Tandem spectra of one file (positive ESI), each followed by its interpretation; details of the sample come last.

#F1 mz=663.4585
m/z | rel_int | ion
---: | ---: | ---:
57.071 | 8.3 | 
59.049 | 2.2 | 
133.066 | 2.9 | 
147.118 | 4.2 | 
148.051 | 3.2 | 
184.076 | 8.8 | 
309.195 | 2.2 | 
319.195 | 3.6 | 
383.138 | 2.4 | 
439.203 | 9.4 | C26H32O4P+
483.169 | 2.5 | 
495.265 | 49.0 | C30H40O4P+
496.263 | 7.9 | 
551.333 | 100.0 | C34H48O4P+
552.334 | 7.1 | 
607.392 | 65.1 | C38H56O4P+ (loss of C4H8)
608.393 | 8.6 | 
663.464 | 35.4 | 
Result: Formula C42H63O4P, ion [M+H]+. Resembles Tris(2,4-di-tert-butylphenyl)phosphate (C(C)(C)(C)c1cc(C(C)(C)C)ccc1OP(=O)(Oc1ccc(C(C)(C)C)cc1C(C)(C)C)Oc1ccc(C(C)(C)C)cc1C(C)(C)C) but not peak for peak; possibly an isomer. Compound class: Organic acids and derivatives > Organic phosphoric acids and derivatives. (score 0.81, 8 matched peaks). Retention 1009 s.

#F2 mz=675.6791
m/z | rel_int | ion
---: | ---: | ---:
57.072 | 6.7 | 
69.069 | 4.4 | 
81.069 | 6.3 | C6H9+
83.086 | 4.9 | C6H11+
95.085 | 4.9 | C7H11+
111.115 | 3.4 | 
121.098 | 2.9 | 
135.119 | 3.2 | 
141.124 | 3.2 | 
142.124 | 3.3 | 
151.148 | 5.1 | 
170.156 | 4.0 | 
303.307 | 13.1 | C22H39+
313.183 | 3.0 | 
321.318 | 25.7 | C22H41O+
322.322 | 4.1 | 
338.344 | 100.0 | C22H44NO+
339.346 | 8.2 | 
Result: The ion is C44H87N2O2+. Retention 1017 s.

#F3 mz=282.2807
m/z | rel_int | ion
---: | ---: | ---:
55.052 | 15.5 | 
69.070 | 34.1 | C5H9+
71.086 | 17.6 | C5H11+
81.069 | 26.8 | 
83.087 | 36.9 | C6H11+
85.100 | 14.0 | 
95.085 | 100.0 | C7H11+
97.099 | 28.6 | 
100.076 | 13.7 | C5H10NO+
109.099 | 21.5 | 
114.092 | 22.5 | C6H12NO+
127.111 | 15.3 | 
135.118 | 13.4 | C10H15+
149.132 | 18.5 | C11H17+
153.054 | 18.8 | 
226.097 | 16.1 | 
236.855 | 15.6 | 
282.280 | 33.9 | precursor
Result: The ion is C18H36NO+. Retention 931 s.

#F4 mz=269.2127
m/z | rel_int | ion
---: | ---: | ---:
55.054 | 48.4 | C4H7+
69.071 | 100.0 | C5H9+
71.049 | 66.7 | C4H7O+
77.037 | 39.9 | 
79.054 | 48.5 | C6H7+
81.069 | 46.8 | 
85.064 | 45.8 | C5H9O+
95.086 | 43.4 | C7H11+
109.101 | 50.8 | C8H13+
111.077 | 47.9 | 
113.097 | 65.7 | C7H13O+
123.118 | 48.6 | C9H15+
135.117 | 82.5 | C10H15+
147.118 | 68.4 | C11H15+
177.125 | 41.9 | 
219.000 | 68.1 | 
233.188 | 41.2 | 
251.202 | 43.2 | C16H27O2+ (loss of H2O)
Result: The ion is C16H29O3+. Retention 907 s.

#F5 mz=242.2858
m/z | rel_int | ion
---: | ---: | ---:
57.070 | 93.8 | C4H9+
69.069 | 10.2 | 
71.085 | 45.0 | C5H11+
81.069 | 11.5 | 
85.101 | 27.8 | C6H13+
116.037 | 7.0 | 
123.115 | 9.0 | 
164.964 | 6.4 | 
242.286 | 100.0 | precursor
Result: The ion is C16H36N+. Retention 957 s.

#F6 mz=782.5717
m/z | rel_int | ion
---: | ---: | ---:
57.070 | 2.3 | 
86.097 | 17.7 | C5H12N+
98.981 | 3.2 | 
146.984 | 21.0 | C4H4O4P+
184.075 | 100.0 | 
185.074 | 3.7 | 
467.255 | 3.4 | 
577.527 | 6.9 | 
599.503 | 20.6 | 
600.504 | 4.2 | 
723.495 | 34.1 | C39H73NaO8P+ (loss of C3H9N)
724.508 | 3.2 | 
782.569 | 67.0 | precursor
Result: The ion is C42H82NNaO8P+. Likely class: Glycerophospholipids. Retention 993 s.

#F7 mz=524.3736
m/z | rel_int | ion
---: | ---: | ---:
60.081 | 10.3 | C3H10N+
72.080 | 4.8 | C4H10N+
86.097 | 6.4 | C5H12N+
89.060 | 8.3 | 
104.108 | 100.0 | C5H14NO+
113.132 | 3.6 | 
133.087 | 5.1 | 
134.090 | 3.7 | 
149.094 | 5.3 | 
184.075 | 83.8 | 
192.960 | 3.6 | 
384.253 | 4.1 | C17H39NO6P+
431.180 | 3.8 | 
459.805 | 3.6 | 
478.074 | 3.5 | 
481.226 | 4.3 | 
506.362 | 11.8 | C26H53NO6P+ (loss of H2O)
524.373 | 49.6 | precursor
Result: Level 3: LPC 18:0 | C26H54NO7P | [M+H]+. Retention 1015 s.

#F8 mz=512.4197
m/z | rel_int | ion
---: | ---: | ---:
89.059 | 100.0 | C4H9O2+
133.087 | 91.8 | C6H13O3+
158.089 | 6.4 | 
177.113 | 22.5 | C8H17O4+
203.113 | 4.7 | 
219.117 | 3.8 | 
221.138 | 16.6 | C10H21O5+
239.144 | 4.6 | 
267.168 | 3.1 | 
283.173 | 4.7 | 
293.175 | 3.1 | 
327.202 | 42.4 | C14H31O8+
367.080 | 2.6 | 
383.258 | 3.2 | 
Result: Likely formula C26H54O8 ([M+NH4]+, ion C26H58NO8+). Likely class: Organooxygen compounds. Retention 1037 s.
Ranked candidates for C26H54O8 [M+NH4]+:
Dodecylheptaglycol, CCCCCCCCCCCCOCCOCCOCCOCCOCCOCCOCCO (30%)
CCCCCCCCCCC(C)OCCOCCOCCOCCOCCOCCOCCO (in silico) (5%)
something else (65%)

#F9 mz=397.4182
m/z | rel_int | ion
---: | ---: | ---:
57.070 | 5.4 | C4H9+
71.086 | 3.3 | C5H11+
85.100 | 4.7 | 
130.160 | 24.7 | C8H20N+
179.101 | 2.2 | 
242.285 | 24.7 | C16H36N+
287.003 | 0.6 | 
389.154 | 0.8 | 
397.418 | 100.0 | precursor
Result: Likely formula C25H52N2O ([M+H]+, ion C25H53N2O+). Likely class: Organic carbonic acids and derivatives. Retention 999 s.
Ranked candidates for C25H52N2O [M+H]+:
CCCCCCCCCCCCCCCCNC(=O)NCCCCCCCC (in silico) (21%)
1,1,3-tris(2-ethylhexyl)urea, CCCCC(CC)CNC(=O)N(CC(CC)CCCC)CC(CC)CCCC (4%)
something else (75%)

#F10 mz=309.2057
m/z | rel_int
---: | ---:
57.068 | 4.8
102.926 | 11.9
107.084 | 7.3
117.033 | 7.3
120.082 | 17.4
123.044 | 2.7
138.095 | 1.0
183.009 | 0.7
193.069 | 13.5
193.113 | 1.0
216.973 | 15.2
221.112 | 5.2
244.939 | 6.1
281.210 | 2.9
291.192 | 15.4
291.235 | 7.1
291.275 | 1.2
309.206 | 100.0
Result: No annotation. Retention 933 s.

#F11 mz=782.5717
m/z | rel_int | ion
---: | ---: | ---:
85.101 | 4.1 | C6H13+
86.096 | 13.3 | C5H12N+
89.059 | 6.8 | 
124.998 | 3.2 | 
146.983 | 47.1 | C2H5NaO4P+
184.075 | 100.0 | C5H15NO4P+
467.247 | 4.0 | 
526.332 | 5.6 | 
550.225 | 2.2 | 
577.515 | 8.9 | 
578.510 | 4.1 | 
597.490 | 3.2 | 
599.503 | 39.4 | 
600.502 | 6.4 | 
723.495 | 49.9 | C39H73NaO8P+ (loss of C3H9N)
723.568 | 3.0 | 
724.502 | 6.2 | 
782.569 | 91.3 | precursor
Result: The ion is C42H82NNaO8P+. Likely class: Glycerophospholipids. Retention 930 s.

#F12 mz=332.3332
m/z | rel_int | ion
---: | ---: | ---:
58.066 | 4.4 | C3H8N+
71.050 | 2.2 | 
91.055 | 17.7 | C7H7+
156.173 | 1.9 | 
240.270 | 16.7 | C16H34N+ (loss of C7H8)
241.267 | 2.1 | 
332.333 | 100.0 | precursor
Result: [M]+ of C23H42N: Benzyl-dimethyl-tetradecylammonium, CCCCCCCCCCCCCC[N+](C)(C)Cc1ccccc1, or an isomer much like it. Likely class: Benzene and substituted derivatives. Retention 932 s.
Ranked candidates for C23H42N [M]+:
Benzyl-dimethyl-tetradecylammonium, CCCCCCCCCCCCCC[N+](C)(C)Cc1ccccc1 (96%)
something else (4%)

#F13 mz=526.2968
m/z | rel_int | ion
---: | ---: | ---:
81.071 | 11.3 | C6H9+
91.054 | 3.7 | 
93.071 | 7.2 | 
95.085 | 6.7 | C7H11+
105.069 | 3.8 | 
107.087 | 10.3 | 
121.101 | 3.5 | 
143.085 | 3.8 | 
169.100 | 4.5 | C6H18O3P+
177.110 | 4.9 | 
184.071 | 4.2 | 
203.176 | 5.0 | 
216.062 | 7.2 | 
278.005 | 4.2 | 
297.258 | 3.3 | 
383.255 | 3.7 | 
385.276 | 100.0 | C25H37O3+
386.280 | 4.1 | 
Result: Fragments are those of a lysophosphatidylethanolamine. Mass fits LPE 22:6, C27H44NO7P, as [M+H]+. The chain is known only by its carbons and double bonds. Retention 1020 s.

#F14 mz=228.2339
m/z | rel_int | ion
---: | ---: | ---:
57.070 | 24.8 | C4H9+
60.045 | 61.2 | C2H6NO+
71.087 | 4.9 | C5H11+
105.033 | 5.2 | 
109.103 | 8.2 | 
186.224 | 1.3 | 
228.233 | 100.0 | precursor
Result: Likely formula C14H29NO ([M+H]+, ion C14H30NO+). Retention 1011 s.
Ranked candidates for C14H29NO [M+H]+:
N-dodecylacetamide, CCCCCCCCCCCCNC(C)=O (48%)
something else (52%)

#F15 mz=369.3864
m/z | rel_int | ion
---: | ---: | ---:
57.070 | 7.1 | C4H9+
85.100 | 2.9 | 
130.160 | 16.0 | C8H20N+
149.133 | 0.8 | C11H17+
151.148 | 2.3 | C11H19+
163.145 | 2.8 | 
185.012 | 1.6 | 
186.219 | 0.9 | 
201.077 | 0.9 | 
214.254 | 18.6 | C14H32N+
215.070 | 0.9 | 
281.086 | 1.0 | 
289.004 | 2.5 | 
310.930 | 0.8 | 
337.148 | 1.1 | 
369.386 | 100.0 | precursor
Result: Likely formula C23H48N2O ([M+H]+, ion C23H49N2O+). Likely class: Organic carbonic acids and derivatives. Retention 937 s.
Ranked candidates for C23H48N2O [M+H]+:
1-octyl-3-tetradecylurea, CCCCCCCCCCCCCCNC(=O)NCCCCCCCC (58%)
something else (42%)

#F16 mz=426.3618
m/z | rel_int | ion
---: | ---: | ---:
57.071 | 7.2 | C4H9+
60.080 | 28.8 | 
71.030 | 5.3 | 
71.084 | 9.1 | 
85.028 | 65.1 | C4H5O2+
99.063 | 6.7 | 
113.134 | 4.2 | C8H17+
130.160 | 9.0 | C8H20N+
186.229 | 4.5 | 
191.163 | 9.2 | 
265.253 | 4.2 | C18H33O+
271.319 | 4.4 | 
283.213 | 5.1 | 
283.282 | 4.9 | 
310.122 | 6.7 | 
347.969 | 5.5 | 
367.283 | 13.5 | 
426.359 | 100.0 | precursor
Result: acylcarnitine; CAR 18:1; C25H47NO4; [M+H]+. Retention 977 s.

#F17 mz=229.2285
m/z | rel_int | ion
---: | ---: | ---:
54.985 | 4.6 | 
55.055 | 22.1 | C4H7+
57.071 | 100.0 | C4H9+
58.064 | 3.3 | 
71.085 | 67.1 | C5H11+
74.096 | 87.0 | C4H12N+
84.959 | 3.0 | 
86.061 | 7.4 | 
87.981 | 17.6 | 
130.160 | 53.2 | C8H20N+ (loss of C5H9NO)
162.981 | 7.8 | 
169.156 | 8.5 | 
194.011 | 4.2 | 
229.229 | 80.7 | precursor
Result: Likely formula C13H28N2O ([M+H]+, ion C13H29N2O+). Likely class: Organic carbonic acids and derivatives. Retention 920 s.
Ranked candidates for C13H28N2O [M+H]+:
1-butyl-3-octylurea, CCCCCCCCNC(=O)NCCCC (48%)
something else (52%)

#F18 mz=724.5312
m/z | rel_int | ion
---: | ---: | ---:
69.030 | 13.1 | 
81.070 | 23.4 | C6H9+
83.084 | 10.0 | 
91.055 | 17.2 | C7H7+
135.119 | 13.6 | 
146.981 | 10.7 | 
201.160 | 11.6 | 
203.180 | 14.1 | C15H23+
239.239 | 13.4 | 
261.254 | 11.4 | 
269.227 | 13.0 | C20H29+
271.236 | 11.2 | 
279.274 | 40.1 | 
361.276 | 100.0 | C23H37O3+
362.278 | 12.6 | 
364.263 | 49.4 | 
419.406 | 10.4 | 
483.370 | 12.3 | 
Result: The ion is C41H75NO7P+. Likely class: Glycerophospholipids. Retention 1065 s.

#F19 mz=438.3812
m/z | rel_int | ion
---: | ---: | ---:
63.044 | 2.1 | 
71.086 | 2.3 | 
89.061 | 100.0 | 
115.056 | 11.0 | 
133.087 | 86.3 | 
177.111 | 24.1 | 
195.125 | 4.3 | 
239.151 | 67.4 | C10H23O6+
319.192 | 12.4 | 
321.242 | 2.6 | 
406.762 | 2.9 | 
Result: Likely formula C23H48O6 ([M+NH4]+, ion C23H52NO6+). Likely class: Organooxygen compounds. Retention 1065 s.
Ranked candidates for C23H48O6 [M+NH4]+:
2-[2-[2-[2-(2-tridecoxyethoxy)ethoxy]ethoxy]ethoxy]ethanol, CCCCCCCCCCCCCOCCOCCOCCOCCOCCO (14%)
CCCCCCCCCCCC(C)OCCOCCOCCOCCOCCO (in silico) (9%)
CCCCCCCC(CCCCC)OCCOCCOCCOCCOCCO (3%)
something else (74%)

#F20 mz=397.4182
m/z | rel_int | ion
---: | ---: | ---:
57.070 | 14.1 | C4H9+
71.085 | 3.3 | 
85.101 | 3.7 | C6H13+
97.102 | 1.2 | 
100.076 | 2.5 | C5H10NO+
105.036 | 1.6 | 
113.133 | 1.0 | 
151.144 | 1.0 | 
168.994 | 1.5 | 
186.223 | 46.8 | C12H28N+
229.225 | 1.5 | 
285.135 | 1.4 | 
317.173 | 1.0 | 
395.157 | 1.1 | 
397.418 | 100.0 | precursor
Result: Likely formula C25H52N2O ([M+H]+, ion C25H53N2O+). Likely class: Organic carbonic acids and derivatives. Retention 1053 s.
Ranked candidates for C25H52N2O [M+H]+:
1,3-didodecylurea, CCCCCCCCCCCCNC(=O)NCCCCCCCCCCCC (45%)
something else (55%)

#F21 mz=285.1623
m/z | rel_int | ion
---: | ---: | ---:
71.084 | 7.0 | 
84.959 | 2.9 | 
85.100 | 3.2 | 
92.047 | 5.0 | 
111.025 | 2.2 | 
133.045 | 3.8 | 
183.092 | 38.7 | C12H11N2+
193.092 | 3.4 | 
209.070 | 3.0 | 
210.080 | 13.8 | C13H10N2O+•
211.088 | 100.0 | C13H11N2O+ (loss of C4H10O)
212.086 | 2.2 | 
239.109 | 2.4 | 
249.189 | 2.5 | 
251.016 | 2.6 | 
253.133 | 11.5 | C16H17N2O+ (loss of CH4O)
285.162 | 6.2 | precursor
Result: Likely formula C17H20N2O2 ([M+H]+, ion C17H21N2O2+). Retention 876 s.

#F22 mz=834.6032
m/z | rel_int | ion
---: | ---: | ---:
60.079 | 0.9 | 
184.072 | 9.7 | 
469.225 | 0.7 | 
494.567 | 6.2 | C34H72N+
636.308 | 0.6 | 
698.239 | 1.8 | 
788.309 | 0.6 | 
796.248 | 1.8 | 
803.554 | 0.6 | 
806.503 | 1.0 | 
816.514 | 0.8 | 
834.603 | 100.0 | precursor
Result: Fragments are those of a phosphatidylcholine. Mass fits PC 40:6, C48H84NO8P, as [M+H]+. Only the total of carbons and double bonds is known. Retention 1051 s.

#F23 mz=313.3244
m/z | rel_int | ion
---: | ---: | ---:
57.070 | 6.6 | C4H9+
71.085 | 9.8 | C5H11+
74.097 | 43.2 | C4H12N+
91.055 | 17.3 | C7H7+
100.076 | 3.1 | C5H10NO+
121.065 | 7.8 | 
122.095 | 1.8 | 
149.023 | 2.4 | 
207.061 | 2.1 | 
214.253 | 34.6 | C14H32N+ (loss of C5H9NO)
226.070 | 2.0 | 
248.898 | 2.8 | 
263.932 | 2.8 | 
266.954 | 1.8 | 
268.261 | 2.4 | 
294.827 | 3.4 | 
295.162 | 6.7 | 
313.324 | 100.0 | precursor
Result: Likely formula C19H40N2O ([M+H]+, ion C19H41N2O+). Likely class: Organic carbonic acids and derivatives. Retention 982 s.
Ranked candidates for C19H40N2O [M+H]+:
1-butyl-3-tetradecylurea, CCCCCCCCCCCCCCNC(=O)NCCCC (30%)
something else (70%)

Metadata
Sample origin: Mus musculus
Instrument: 6545 Q-TOF LC/MS
Health: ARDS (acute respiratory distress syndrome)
Material: bronchoalveolar lavage fluid
Latitude and longitude as deposited: 40.00 N, 83.02 W
Extract: chloroform-methanol-water (1:3:1)
Treatment: IL-4 engineered extracellular vesicles
Project: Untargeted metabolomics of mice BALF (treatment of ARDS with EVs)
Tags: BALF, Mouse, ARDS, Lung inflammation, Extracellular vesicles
